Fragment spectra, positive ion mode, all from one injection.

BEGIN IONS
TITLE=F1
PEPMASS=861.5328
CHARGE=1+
61.0291 7 C2H5O2+
67.0551 6 C5H7+
69.0344 2 C4H5O+
71.0499 3 C4H7O+
73.0291 5 C3H5O2+
79.0547 6 C6H7+
81.0704 8 C6H9+
85.0291 6 C4H5O2+
91.0548 4 C7H7+
93.0702 7 C7H9+
95.0860 2 C7H11+
97.0289 5 C5H5O2+
107.0862 4 C8H11+
119.0860 2 C9H11+
365.2310 4 C19H34NaO5+
519.2946 6
583.3085 6 C28H48NaO11+
861.5324 100 precursor
END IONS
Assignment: Likely formula C46H78O13 ([M+Na]+, ion C46H78NaO13+). Estimated probability 0.91. Energy setting: 27.5.

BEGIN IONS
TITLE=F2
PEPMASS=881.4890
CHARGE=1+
67.0550 71 C5H7+
79.0548 88 C6H7+
81.0704 71 C6H9+
91.0547 100 C7H7+
93.0703 86 C7H9+
95.0859 43 C7H11+
105.0702 92 C8H9+
107.0859 36 C8H11+
117.0701 31 C9H9+
119.0857 60 C9H11+
133.1011 41 C10H13+
145.1012 29 C11H13+
147.1168 52 C11H15+
161.1323 27 C12H17+
259.2055 46 C18H27O+
281.1742 35 C16H25O4+
333.2422 30 C21H33O3+
539.3727 64 C34H51O5+
END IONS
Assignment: The ion is C46H73O16+. Estimated probability 0.97. Energy setting: 27.5.

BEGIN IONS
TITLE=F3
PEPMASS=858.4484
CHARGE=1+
67.0549 22 C5H7+
69.0342 35 C4H5O+
71.0498 16 C4H7O+
81.0340 8 C5H5O+
85.0290 79 C4H5O2+
85.0654 16 C5H9O+
95.0495 47 C6H7O+
97.0288 25 C5H5O2+
97.0651 9 C6H9O+
113.0599 100 C6H9O2+
127.0390 17 C6H7O3+
145.0494 19 C6H9O4+
145.0858 12 C7H13O3+
325.1123 8
337.2161 10 C23H29O2+
355.2265 20 C23H31O3+
373.2368 79 C23H33O4+
517.3152 15
END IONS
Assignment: [M+NH4]+ of C42H64O17; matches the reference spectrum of COC1CC(OC2CCC3(C)C(CCC45CCC(C6=CC(=O)OC6)C(C)(CCC43)C5=O)C2)OC(C)C1OC1OC(COC2OC(CO)C(O)C(O)C2O)C(O)C(O)C1O. No standard was run, so an isomer is possible. Energy setting: 27.5.

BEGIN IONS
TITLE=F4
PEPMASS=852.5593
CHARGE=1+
67.0549 40 C5H7+
69.0706 8 C5H9+
71.0861 9 C5H11+
81.0704 35 C6H9+
83.0859 6 C6H11+
91.0546 5 C7H7+
93.0699 6 C7H9+
95.0858 35 C7H11+
107.0858 5 C8H11+
109.1017 9 C8H13+
199.2566 5
407.0513 5
575.5012 100
END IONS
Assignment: Level 3: PI 34:2 | C43H79O13P | [M+NH4]+. Energy setting: 27.5.

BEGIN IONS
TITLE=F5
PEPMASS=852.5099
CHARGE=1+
67.0549 32 C5H7+
69.0341 14 C4H5O+
69.0706 47 C5H9+
79.0547 43 C6H7+
81.0703 32 C6H9+
86.0970 16
91.0545 27 C7H7+
93.0702 22 C7H9+
97.1016 15 C7H13+
105.0701 25 C8H9+
107.0859 15 C8H11+
119.0857 18 C9H11+
131.0858 15 C10H11+
184.0730 28 C9H12O4+•
223.1325 22 C13H19O3+
291.1950 100 C18H27O3+
365.2315 44 C21H33O5+
655.4210 53 C39H59O8+
END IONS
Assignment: Likely formula C45H70O14 ([M+NH4]+, ion C45H74NO14+). Estimated probability 0.92. Energy setting: 27.5.

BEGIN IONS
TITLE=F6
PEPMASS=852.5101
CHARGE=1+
67.0550 34 C5H7+
69.0706 33 C5H9+
79.0548 28 C6H7+
81.0705 33 C6H9+
83.0860 12 C6H11+
91.0547 29 C7H7+
93.0703 23 C7H9+
95.0859 18 C7H11+
97.1016 13 C7H13+
105.0703 24 C8H9+
107.0493 17 C7H7O+
107.0860 17 C8H11+
119.0858 17 C9H11+
131.0855 13 C10H11+
223.1326 21 C13H19O3+
291.1951 100 C18H27O3+
365.2319 48 C21H33O5+
655.4197 49 C39H59O8+
END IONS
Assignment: Likely formula C45H70O14 ([M+NH4]+, ion C45H74NO14+). Estimated probability 0.92. Energy setting: 27.5.

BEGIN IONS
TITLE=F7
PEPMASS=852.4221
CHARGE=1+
67.0550 17 C5H7+
79.0548 28 C6H7+
81.0341 48 C5H5O+
81.0704 27 C6H9+
83.0861 19 C6H11+
85.0290 28 C4H5O2+
91.0546 26 C7H7+
93.0703 24 C7H9+
95.0495 21 C6H7O+
105.0702 18 C8H9+
119.0857 17 C9H11+
163.1117 17 C11H15O+
193.1222 24 C12H17O2+
211.1327 24 C12H19O3+
283.1537 30 C15H23O5+
285.1692 19 C15H25O5+
475.2693 19 C27H39O7+
493.2792 100 C27H41O8+
END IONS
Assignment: Likely formula C39H62O19 ([M+NH4]+, ion C39H66NO19+). Estimated probability 0.94. Energy setting: 27.5.

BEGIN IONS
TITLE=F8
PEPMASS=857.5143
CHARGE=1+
67.0549 28 C5H7+
71.0861 8 C5H11+
79.0548 8 C6H7+
81.0704 31 C6H9+
87.9424 7
92.0857 17
95.0857 9 C7H11+
122.9524 7
283.0188 100 C6H13NaO9P+
487.7949 9
498.5547 8
575.5048 13 C37H67O4+
757.5807 9
846.3334 8
857.5062 34 precursor
END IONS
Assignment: Likely formula C43H79O13P ([M+Na]+, ion C43H79NaO13P+). Class: Glycerophospholipids. Estimated probability 0.92. Energy setting: 27.5.

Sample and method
Study organism: Alsophila spinulosa
Instrument: Q Exactive
Dataset: Reference metabolome of Alsophila spinulosa, several tissues, redundant spectra removed
